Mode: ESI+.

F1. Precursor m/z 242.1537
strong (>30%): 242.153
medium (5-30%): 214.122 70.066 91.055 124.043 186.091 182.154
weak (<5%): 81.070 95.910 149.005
Best ion formula, uncertain: C16H20NO+. RT = 5.3 min.
Peaks: 70.066 C4H8N+ (C12H12O lost) | 81.070 C6H9+ (C10H11NO lost) | 91.055 C7H7+ (C9H13NO lost) | 186.091 C12H12NO+ (C4H8 lost) | 214.122 C14H16NO+ (C2H4 lost) | 242.153 C16H20NO+ (precursor)

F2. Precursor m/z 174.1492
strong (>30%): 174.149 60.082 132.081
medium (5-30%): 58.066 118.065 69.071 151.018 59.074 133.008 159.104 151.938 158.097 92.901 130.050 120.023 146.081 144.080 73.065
Composition C9H20NO2+; not identified further. RT = 2.8 min.
Possible structures for C9H19NO2 [M+H]+ (probability): 3-methyl-2-(trimethylammonio)pentanoate, CCC(C)C(C(=O)[O-])[N+](C)(C)C, p=10% | [(1S)-1-carboxy-3-methylbutyl]-trimethylazanium, CC(C)CC(C(=O)[O-])[N+](C)(C)C, p=3% | other, p=87%
Peaks: 58.066 C3H8N+ (C6H12O2 lost) | 60.082 C3H10N+ (C6H10O2 lost) | 69.071 C5H9+ (C4H11NO2 lost) | 73.065 C4H9O+ (C5H11NO lost) | 174.149 C9H20NO2+ (precursor)

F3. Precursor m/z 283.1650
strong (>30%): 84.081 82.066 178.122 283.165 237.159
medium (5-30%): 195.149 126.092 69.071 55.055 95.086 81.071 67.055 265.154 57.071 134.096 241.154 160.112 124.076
Composition C14H23N2O4+; not identified further. RT = 4.8 min.
Possible structures for C14H22N2O4 [M+H]+ (probability): C#CCCCC(=O)NCCCCC(NC(C)=O)C(=O)O (in silico), p=7% | CC(=O)NC(CCCCN1CCC=C(C=O)C1)C(=O)O, p=4% | other, p=89%
Peaks: 55.055 C4H7+ | 57.071 C4H9+ | 67.055 C5H7+ | 69.071 C5H9+ | 81.071 C6H9+ | 82.066 C5H8N+ | 84.081 C5H10N+ (C9H13NO4 lost) | 95.086 C7H11+ (C7H12N2O4 lost) | 124.076 C7H10NO+ (C7H13NO3 lost) | 126.092 C7H12NO+ (C7H11NO3 lost) | 134.096 C9H12N+ (C5H11NO4 lost) | 160.112 C11H14N+ (C3H9NO4 lost) | 178.122 C11H16NO+ (C3H7NO3 lost) | 195.149 C11H19N2O+ (C3H4O3 lost) | 241.154 C12H21N2O3+ (C2H2O lost) | 283.165 C14H23N2O4+ (precursor)

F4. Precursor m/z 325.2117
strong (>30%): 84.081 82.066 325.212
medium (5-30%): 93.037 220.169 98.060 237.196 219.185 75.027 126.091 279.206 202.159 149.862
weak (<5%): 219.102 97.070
Composition C17H29N2O4+; not identified further. Class: Carboxylic acids and derivatives. RT = 5.6 min.
Peaks: 82.066 C5H8N+ | 84.081 C5H10N+ | 98.060 C5H8NO+ | 126.091 C7H12NO+ (C10H17NO3 lost) | 202.159 C14H20N+ (C3H9NO4 lost) | 219.185 C14H23N2+ (C3H6O4 lost) | 220.169 C14H22NO+ (C3H7NO3 lost) | 237.196 C14H25N2O+ (C3H4O3 lost) | 279.206 C16H27N2O2+ (CH2O2 lost) | 325.212 C17H29N2O4+ (precursor)

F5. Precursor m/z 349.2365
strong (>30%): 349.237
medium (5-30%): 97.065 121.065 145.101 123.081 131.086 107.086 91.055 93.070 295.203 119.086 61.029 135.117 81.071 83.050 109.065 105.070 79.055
C21H33O4+; most likely C21H32O4 as [M+H]+. No structure assigned. RT = 5.9 min.
Possible structures for C21H32O4 [M+H]+ (probability): 20beta-dihydrocorticosterone, CC12CCC(=O)C=C1CCC1C2C(O)CC2(C)C(C(O)CO)CCC12, p=28% | 17,20,21-Trihydroxypregn-4-en-3-one, CC12CCC(=O)C=C1CCC1C2CCC2(C)C1CCC2(O)C(O)CO, p=15% | CC12CCC3C(CCC4=CC(=O)CC(O)C43C)C1CCC2C(O)CO, p=6% | other, p=51%
Peaks: 61.029 C2H5O2+ | 79.055 C6H7+ | 81.071 C6H9+ | 83.050 C5H7O+ | 91.055 C7H7+ | 93.070 C7H9+ | 97.065 C6H9O+ | 105.070 C8H9+ | 107.086 C8H11+ | 109.065 C7H9O+ | 119.086 C9H11+ | 121.065 C8H9O+ | 123.081 C8H11O+ | 131.086 C10H11+ | 135.117 C10H15+ | 145.101 C11H13+ | 349.237 C21H33O4+ (precursor)

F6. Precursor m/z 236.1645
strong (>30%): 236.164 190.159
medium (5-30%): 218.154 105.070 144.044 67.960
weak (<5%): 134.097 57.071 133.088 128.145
C14H22NO2+; most likely C14H21NO2 as [M+H]+. No structure assigned. RT = 5.2 min.
Peaks: 57.071 C4H9+ (C10H13NO2 lost) | 105.070 C8H9+ (C6H13NO2 lost) | 134.097 C9H12N+ (C5H10O2 lost) | 190.159 C13H20N+ (CH2O2 lost) | 218.154 C14H20NO+ (H2O lost) | 236.164 C14H22NO2+ (precursor)

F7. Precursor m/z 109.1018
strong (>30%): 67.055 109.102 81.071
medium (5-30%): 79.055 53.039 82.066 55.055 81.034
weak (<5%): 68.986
Composition C8H13+; not identified further. RT = 0.1 min.
Peaks: 53.039 C4H5+ (C4H8 lost) | 55.055 C4H7+ (C4H6 lost) | 67.055 C5H7+ (C3H6 lost) | 79.055 C6H7+ (C2H6 lost) | 81.071 C6H9+ (C2H4 lost) | 109.102 C8H13+ (precursor)

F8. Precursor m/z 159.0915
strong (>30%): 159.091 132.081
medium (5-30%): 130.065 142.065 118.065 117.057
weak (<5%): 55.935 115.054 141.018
C10H11N2+; most likely C10H10N2 as [M+H]+. No structure assigned. RT = 4.6 min.
Possible structures for C10H10N2 [M+H]+ (probability): 1,2,3,4-tetrahydropyrrolo[2,3-b]indole, c1ccc2c3c([nH]c2c1)NCC3, p=15% | other, p=85%
Peaks: 115.054 C9H7+ (CH4N2 lost) | 118.065 C8H8N+ (C2H3N lost) | 130.065 C9H8N+ (CH3N lost) | 132.081 C9H10N+ (HCN lost) | 142.065 C10H8N+ (NH3 lost) | 159.091 C10H11N2+ (precursor)

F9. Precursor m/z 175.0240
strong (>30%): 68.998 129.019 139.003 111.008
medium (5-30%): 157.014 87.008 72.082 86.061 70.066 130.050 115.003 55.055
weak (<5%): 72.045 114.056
Composition C6H7O6+; not identified further. RT = 1.3 min.
Peaks: 68.998 C3HO2+ (C3H6O4 lost) | 87.008 C3H3O3+ (C3H4O3 lost) | 111.008 C5H3O3+ (CH2O2 + H2O lost) | 115.003 C4H3O4+ (C2H4O2 lost) | 129.019 C5H5O4+ (CH2O2 lost) | 157.014 C6H5O5+ (H2O lost)

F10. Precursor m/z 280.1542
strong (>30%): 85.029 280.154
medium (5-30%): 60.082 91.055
Composition C15H22NO4+; not identified further. RT = 4.9 min.
Peaks: 60.082 C3H10N+ | 85.029 C4H5O2+ (C11H17NO2 lost) | 91.055 C7H7+ (C8H15NO4 lost) | 280.154 C15H22NO4+ (precursor)

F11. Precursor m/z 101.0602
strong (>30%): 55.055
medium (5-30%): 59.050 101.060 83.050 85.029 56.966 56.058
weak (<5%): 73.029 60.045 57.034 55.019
C5H9O2+; most likely C5H8O2 as [M+H]+. No structure assigned. RT = 3.1 min.
Possible structures for C5H8O2 [M+H]+ (probability): 5-valerolactone, O=C1CCCCO1, p=38% | 2(3H)-Furanone, dihydro-3-methyl-, (R)-, CC1CCOC1=O, p=7% | Acetylacetone, CC(=O)CC(C)=O, p=6% | CCC(=O)C(C)=O, p=6% | Gamma-Valerolactone, CC1CCC(=O)O1, p=5% | other, p=38%
Peaks: 55.019 C3H3O+ (C2H6O lost) | 55.055 C4H7+ (CH2O2 lost) | 57.034 C3H5O+ (C2H4O lost) | 59.050 C3H7O+ (C2H2O lost) | 73.029 C3H5O2+ (C2H4 lost) | 83.050 C5H7O+ (H2O lost) | 85.029 C4H5O2+ (CH4 lost) | 101.060 C5H9O2+ (precursor)

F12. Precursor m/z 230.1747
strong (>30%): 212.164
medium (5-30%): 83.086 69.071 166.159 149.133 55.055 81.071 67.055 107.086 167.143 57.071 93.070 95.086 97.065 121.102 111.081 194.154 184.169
Level 3: related to the [M+H]+ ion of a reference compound, CCCC(C)CC(CN)CC(=O)O, with +C2H2O (+42.0106 Da). That gives C12H23NO3 ([M+H]+). The link is tentative. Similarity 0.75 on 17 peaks. RT = 6.0 min.
Peaks: 55.055 C4H7+ (C8H17NO3 lost) | 57.071 C4H9+ (C8H15NO3 lost) | 67.055 C5H7+ (C7H17NO3 lost) | 69.071 C5H9+ (C7H15NO3 lost) | 81.071 C6H9+ (C6H15NO3 lost) | 83.086 C6H11+ (C6H13NO3 lost) | 93.070 C7H9+ (C5H15NO3 lost) | 95.086 C7H11+ (C5H13NO3 lost) | 97.065 C6H9O+ (C6H15NO2 lost) | 107.086 C8H11+ (C4H13NO3 lost) | 111.081 C7H11O+ (C5H13NO2 lost) | 167.143 C11H19O+ (CH5NO2 lost) | 194.154 C12H20NO+ (2 H2O lost) | 212.164 C12H22NO2+ (H2O lost)

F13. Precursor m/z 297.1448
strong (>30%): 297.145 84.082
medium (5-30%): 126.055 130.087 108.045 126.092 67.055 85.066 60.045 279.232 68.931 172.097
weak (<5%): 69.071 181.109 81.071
Composition C14H21N2O5+; not identified further. RT = 1.9 min.
Possible structures (probability): CC(=O)NC(CCCC[n+]1ccc(CO)c(O)c1)C(=O)O as [M]+, p=10% | CC(=O)NC(CCCC[n+]1cc(O)cc(CO)c1)C(=O)O as [M]+, p=8% | CC(=O)NC(CCCC[n+]1cc([O-])ccc1CO)C(=O)O as [M]+, p=7% | other, p=75%
Peaks: 60.045 C2H6NO+ | 67.055 C5H7+ | 69.071 C5H9+ | 81.071 C6H9+ | 84.082 C5H10N+ | 85.066 C5H9O+ | 108.045 C6H6NO+ (C8H15NO4 lost) | 126.055 C6H8NO2+ (C8H13NO3 lost) | 126.092 C7H12NO+ (C7H9NO4 lost) | 130.087 C6H12NO2+ (C8H9NO3 lost) | 172.097 C8H14NO3+ (C6H7NO2 lost) | 297.145 C14H21N2O5+ (precursor)

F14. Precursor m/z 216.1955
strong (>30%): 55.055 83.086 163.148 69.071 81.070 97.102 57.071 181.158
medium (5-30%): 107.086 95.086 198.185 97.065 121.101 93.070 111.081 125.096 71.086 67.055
Composition C12H26NO2+; not identified further. RT = 6.1 min.
Peaks: 55.055 C4H7+ (C8H19NO2 lost) | 57.071 C4H9+ (C8H17NO2 lost) | 67.055 C5H7+ (C7H19NO2 lost) | 69.071 C5H9+ (C7H17NO2 lost) | 71.086 C5H11+ (C7H15NO2 lost) | 81.070 C6H9+ (C6H17NO2 lost) | 83.086 C6H11+ (C6H15NO2 lost) | 93.070 C7H9+ (C5H17NO2 lost) | 95.086 C7H11+ (C5H15NO2 lost) | 97.065 C6H9O+ (C6H17NO lost) | 97.102 C7H13+ (C5H13NO2 lost) | 107.086 C8H11+ (C4H15NO2 lost) | 111.081 C7H11O+ (C5H15NO lost) | 121.101 C9H13+ (C3H13NO2 lost) | 163.148 C12H19+ (2 H2O + NH3 lost) | 198.185 C12H24NO+ (H2O lost)

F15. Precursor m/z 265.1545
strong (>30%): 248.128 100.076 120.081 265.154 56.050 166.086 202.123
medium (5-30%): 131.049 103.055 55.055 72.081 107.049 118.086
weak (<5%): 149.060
Composition C14H21N2O3+; not identified further. RT = 4.7 min.
Peaks: 55.055 C4H7+ | 56.050 C3H6N+ | 72.081 C4H10N+ (C10H11NO3 lost) | 100.076 C5H10NO+ (C9H11NO2 lost) | 103.055 C8H7+ (C6H14N2O3 lost) | 107.049 C7H7O+ (C7H14N2O2 lost) | 118.086 C5H12NO2+ (C9H9NO lost) | 120.081 C8H10N+ (C6H11NO3 lost) | 131.049 C9H7O+ (C5H14N2O2 lost) | 149.060 C9H9O2+ (C5H12N2O lost) | 166.086 C9H12NO2+ (C5H9NO lost) | 202.123 C13H16NO+ (CH5NO2 lost) | 248.128 C14H18NO3+ (NH3 lost) | 265.154 C14H21N2O3+ (precursor)

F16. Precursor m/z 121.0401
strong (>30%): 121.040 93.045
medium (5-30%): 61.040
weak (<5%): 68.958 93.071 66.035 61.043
Composition C6H5N2O+; not identified further. RT = 1.3 min.
Possible structures for C6H6N2O2 [M+H-H2O]+ (probability): Urocanic acid, O=C(O)C=Cc1cnc[nH]1, p=30% | other, p=70%
Peaks: 66.035 C4H4N+ (C2HNO lost) | 93.045 C5H5N2+ (CO lost) | 121.040 C6H5N2O+ (precursor)

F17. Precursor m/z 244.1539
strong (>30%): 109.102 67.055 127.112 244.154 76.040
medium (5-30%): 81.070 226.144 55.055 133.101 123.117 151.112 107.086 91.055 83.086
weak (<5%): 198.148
Composition C12H22NO4+; not identified further. Class: Carboxylic acids and derivatives. RT = 6.0 min.
Peaks: 55.055 C4H7+ (C8H15NO4 lost) | 67.055 C5H7+ (C7H15NO4 lost) | 76.040 C2H6NO2+ (C10H16O2 lost) | 81.070 C6H9+ (C6H13NO4 lost) | 83.086 C6H11+ (C6H11NO4 lost) | 91.055 C7H7+ (C5H15NO4 lost) | 107.086 C8H11+ (C4H11NO4 lost) | 109.102 C8H13+ (C4H9NO4 lost) | 123.117 C9H15+ (C3H7NO4 lost) | 127.112 C8H15O+ (C4H7NO3 lost) | 133.101 C10H13+ (C2H9NO4 lost) | 151.112 C10H15O+ (C2H7NO3 lost) | 226.144 C12H20NO3+ (H2O lost) | 244.154 C12H22NO4+ (precursor)

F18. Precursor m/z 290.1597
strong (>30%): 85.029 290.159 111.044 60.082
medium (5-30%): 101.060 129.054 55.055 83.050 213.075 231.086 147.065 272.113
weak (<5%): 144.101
C13H23NO6, seen as [M+H]+: CAR 6:1;O2. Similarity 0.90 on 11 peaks. RT = 4.4 min.
Peaks: 55.055 C4H7+ | 60.082 C3H10N+ | 83.050 C5H7O+ | 85.029 C4H5O2+ | 101.060 C5H9O2+ (C8H15NO4 lost) | 111.044 C6H7O2+ (C7H17NO4 lost) | 129.054 C6H9O3+ (C7H15NO3 lost) | 213.075 C10H13O5+ (C3H11NO lost) | 231.086 C10H15O6+ (C3H9N lost) | 290.159 C13H24NO6+ (precursor)

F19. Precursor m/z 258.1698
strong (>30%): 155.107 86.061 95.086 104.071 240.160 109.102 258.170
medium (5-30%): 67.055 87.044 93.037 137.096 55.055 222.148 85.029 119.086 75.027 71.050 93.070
C13H24NO4+; most likely C13H23NO4 as [M+H]+. No structure assigned. RT = 5.7 min.
Peaks: 55.055 C4H7+ | 67.055 C5H7+ (C8H17NO4 lost) | 71.050 C4H7O+ (C9H17NO3 lost) | 85.029 C4H5O2+ (C9H19NO2 lost) | 86.061 C4H8NO+ (C9H16O3 lost) | 87.044 C4H7O2+ (C9H17NO2 lost) | 93.070 C7H9+ (C6H15NO4 lost) | 95.086 C7H11+ (C6H13NO4 lost) | 104.071 C4H10NO2+ (C9H14O2 lost) | 109.102 C8H13+ (C5H11NO4 lost) | 119.086 C9H11+ (C4H13NO4 lost) | 137.096 C9H13O+ (C4H11NO3 lost) | 155.107 C9H15O2+ (C4H9NO2 lost) | 222.148 C13H20NO2+ (2 H2O lost) | 240.160 C13H22NO3+ (H2O lost) | 258.170 C13H24NO4+ (precursor)

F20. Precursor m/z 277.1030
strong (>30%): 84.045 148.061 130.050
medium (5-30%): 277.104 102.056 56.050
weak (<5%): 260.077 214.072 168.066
[M+H]+, C10H16N2O7, N(C(=O)CCC(N)C(=O)O)C(CCC(=O)O)C(=O)O, .gamma.-Glutamyl-L-glutamic Acid [level 2]. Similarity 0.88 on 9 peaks. RT = 1.1 min.
Peaks: 56.050 C3H6N+ | 84.045 C4H6NO+ (C6H11NO6 lost) | 102.056 C4H8NO2+ (C6H9NO5 lost) | 130.050 C5H8NO3+ (C5H9NO4 lost) | 148.061 C5H10NO4+ (C5H7NO3 lost) | 168.066 C8H10NO3+ (C2H7NO4 lost) | 214.072 C9H12NO5+ (CH5NO2 lost) | 260.077 C10H14NO7+ (NH3 lost) | 277.104 C10H17N2O7+ (precursor)

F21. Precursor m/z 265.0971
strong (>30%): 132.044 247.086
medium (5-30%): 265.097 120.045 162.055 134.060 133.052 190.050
C16H13N2O2+; most likely C16H12N2O2 as [M+H]+. No structure assigned. RT = 5.1 min.
Possible structures for C16H12N2O2 [M+H]+ (probability): 2-(3-oxo-1,2-dihydroindol-2-yl)-1,2-dihydroindol-3-one, O=C1c2ccccc2NC1C1Nc2ccccc2C1=O, p=11% | 1-(3-oxo-1,2-dihydroindol-2-yl)-2H-indol-3-one, O=C1CN(C2Nc3ccccc3C2=O)c2ccccc21, p=3% | other, p=86%
Peaks: 120.045 C7H6NO+ (C9H7NO lost) | 132.044 C8H6NO+ (C8H7NO lost) | 134.060 C8H8NO+ (C8H5NO lost) | 162.055 C9H8NO2+ (C7H5N lost) | 247.086 C16H11N2O+ (H2O lost) | 265.097 C16H13N2O2+ (precursor)

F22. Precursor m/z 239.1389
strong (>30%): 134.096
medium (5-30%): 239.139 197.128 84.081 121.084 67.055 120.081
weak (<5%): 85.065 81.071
C12H19N2O3+; most likely C12H18N2O3 as [M+H]+. No structure assigned. RT = 5.3 min.
Possible structures for C12H18N2O3 [M+H]+ (probability): CC(=O)NC(CCCCn1cccc1)C(=O)O (in silico), p=20% | other, p=80%
Peaks: 67.055 C5H7+ (C7H12N2O3 lost) | 81.071 C6H9+ (C6H10N2O3 lost) | 84.081 C5H10N+ (C7H9NO3 lost) | 85.065 C5H9O+ (C7H10N2O2 lost) | 120.081 C8H10N+ (C4H9NO3 lost) | 134.096 C9H12N+ (C3H7NO3 lost) | 239.139 C12H19N2O3+ (precursor)

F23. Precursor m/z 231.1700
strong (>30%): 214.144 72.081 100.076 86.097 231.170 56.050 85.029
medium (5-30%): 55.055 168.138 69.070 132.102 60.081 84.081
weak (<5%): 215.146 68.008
Best ion formula, uncertain: C11H23N2O3+. RT = 4.6 min.
Peaks: 55.055 C4H7+ (C7H16N2O3 lost) | 56.050 C3H6N+ (C8H17NO3 lost) | 60.081 C3H10N+ (C8H13NO3 lost) | 69.070 C5H9+ (C6H14N2O3 lost) | 72.081 C4H10N+ (C7H13NO3 lost) | 84.081 C5H10N+ (C6H13NO3 lost) | 85.029 C4H5O2+ (C7H18N2O lost) | 86.097 C5H12N+ (C6H11NO3 lost) | 100.076 C5H10NO+ (C6H13NO2 lost) | 132.102 C6H14NO2+ (C5H9NO lost) | 168.138 C10H18NO+ (CH5NO2 lost) | 214.144 C11H20NO3+ (NH3 lost) | 231.170 C11H23N2O3+ (precursor)

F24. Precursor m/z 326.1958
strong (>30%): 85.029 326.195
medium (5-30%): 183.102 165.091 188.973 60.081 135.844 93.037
Fragments are those of a acylcarnitine. Mass fits CAR 10:3;O, C17H27NO5, as [M+H]+. The places of the oxygens and of any double bond are not determined. RT = 5.7 min.
Peaks: 60.081 C3H10N+ | 85.029 C4H5O2+ | 165.091 C10H13O2+ (C7H15NO3 lost) | 183.102 C10H15O3+ (C7H13NO2 lost) | 326.195 C17H28NO5+ (precursor)

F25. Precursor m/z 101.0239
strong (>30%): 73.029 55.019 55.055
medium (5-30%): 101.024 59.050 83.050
Composition C4H5O3+; not identified further. RT = 1.6 min.
Possible structures for C4H6O4 [M+H-H2O]+ (probability): Succinic acid, O=C(O)CCC(=O)O, p=30% | Methylmalonic acid, CC(C(=O)O)C(=O)O, p=6% | other, p=64%
Peaks: 55.019 C3H3O+ (CH2O2 lost) | 73.029 C3H5O2+ (CO lost) | 101.024 C4H5O3+ (precursor)

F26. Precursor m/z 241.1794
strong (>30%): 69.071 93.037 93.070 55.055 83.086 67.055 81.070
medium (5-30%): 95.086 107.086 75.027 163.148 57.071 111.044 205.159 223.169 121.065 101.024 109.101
Composition C14H25O3+; not identified further. RT = 6.6 min.
Peaks: 55.055 C4H7+ (C10H18O3 lost) | 57.071 C4H9+ (C10H16O3 lost) | 67.055 C5H7+ (C9H18O3 lost) | 69.071 C5H9+ (C9H16O3 lost) | 81.070 C6H9+ (C8H16O3 lost) | 83.086 C6H11+ (C8H14O3 lost) | 93.070 C7H9+ (C7H16O3 lost) | 95.086 C7H11+ (C7H14O3 lost) | 101.024 C4H5O3+ (C10H20 lost) | 107.086 C8H11+ (C6H14O3 lost) | 109.101 C8H13+ (C6H12O3 lost) | 111.044 C6H7O2+ (C8H18O lost) | 121.065 C8H9O+ (C6H16O2 lost) | 163.148 C12H19+ (C2H6O3 lost) | 205.159 C14H21O+ (2 H2O lost) | 223.169 C14H23O2+ (H2O lost)

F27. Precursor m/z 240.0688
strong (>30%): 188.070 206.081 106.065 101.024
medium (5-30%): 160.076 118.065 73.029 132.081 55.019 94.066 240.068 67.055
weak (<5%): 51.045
C11H14NO3S+; most likely C11H13NO3S as [M+H]+. No structure assigned. RT = 5.5 min.
Possible structures for C11H13NO3S [M+H]+ (probability): O=C(O)CCC(=O)Nc1ccccc1CS (in silico), p=20% | other, p=80%
Peaks: 55.019 C3H3O+ (C8H11NO2S lost) | 67.055 C5H7+ (C6H7NO3S lost) | 73.029 C3H5O2+ (C8H9NOS lost) | 94.066 C6H8N+ (C5H6O3S lost) | 101.024 C4H5O3+ (C7H9NS lost) | 106.065 C7H8N+ (C4H6O3S lost) | 118.065 C8H8N+ (C3H6O3S lost) | 132.081 C9H10N+ (C2H4O3S lost) | 160.076 C10H10NO+ (CH4O2S lost) | 188.070 C11H10NO2+ (H4OS lost) | 206.081 C11H12NO3+ (H2S lost) | 240.068 C11H14NO3S+ (precursor)

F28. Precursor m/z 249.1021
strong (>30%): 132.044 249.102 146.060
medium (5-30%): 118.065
C16H13N2O+; most likely C16H12N2O as [M+H]+. No structure assigned. Class: Indoles and derivatives. RT = 5.0 min.
Possible structures for C16H12N2O [M+H]+ (probability): 2-(1H-indol-3-yl)-1,2-dihydroindol-3-one, O=C1c2ccccc2NC1c1c[nH]c2ccccc12, p=33% | 3-(1H-indol-3-yl)-1,3-dihydroindol-2-one, OC1=Nc2ccccc2C1c1c[nH]c2ccccc12 (in silico), p=4% | 2-(1H-indol-3-ylmethylideneamino)benzaldehyde, O=Cc1ccccc1N=Cc1c[nH]c2ccccc12, p=4% | other, p=59%
Peaks: 118.065 C8H8N+ (C8H5NO lost) | 132.044 C8H6NO+ (C8H7N lost) | 146.060 C9H8NO+ (C7H5N lost) | 249.102 C16H13N2O+ (precursor)

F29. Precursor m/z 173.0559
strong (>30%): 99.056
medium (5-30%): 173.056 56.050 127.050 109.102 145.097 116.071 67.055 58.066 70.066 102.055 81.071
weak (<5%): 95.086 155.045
Composition C6H9N2O4+; not identified further. RT = 1.1 min.
Possible structures for C6H8N2O4 [M+H]+ (probability): 2-(4-methyl-2,5-dioxoimidazolidin-1-yl)acetic acid, CC1NC(=O)N(CC(=O)O)C1=O, p=27% | 2-(2,3-dioxopiperazin-1-yl)acetic acid, O=C(O)CN1CCNC(=O)C1=O, p=3% | other, p=70%
Peaks: 56.050 C3H6N+ (C3H3NO4 lost) | 58.066 C3H8N+ (C3HNO4 lost) | 67.055 C5H7+ (CH2N2O4 lost) | 70.066 C4H8N+ (C2HNO4 lost) | 99.056 C4H7N2O+ (C2H2O3 lost) | 102.055 C4H8NO2+ (C2HNO2 lost) | 127.050 C5H7N2O2+ (CH2O2 lost) | 155.045 C6H7N2O3+ (H2O lost) | 173.056 C6H9N2O4+ (precursor)

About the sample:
Organism: Mus musculus
Mass spectrometer: Q Exactive
Preparation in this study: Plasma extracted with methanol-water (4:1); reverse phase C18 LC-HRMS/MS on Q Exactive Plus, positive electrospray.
Strain: C57Bl/6j
Method: C18 positive, Q Exactive Plus
Extract: methanol-water (4:1)
Treatment: control diet
Health: healthy
Material: blood plasma
Study: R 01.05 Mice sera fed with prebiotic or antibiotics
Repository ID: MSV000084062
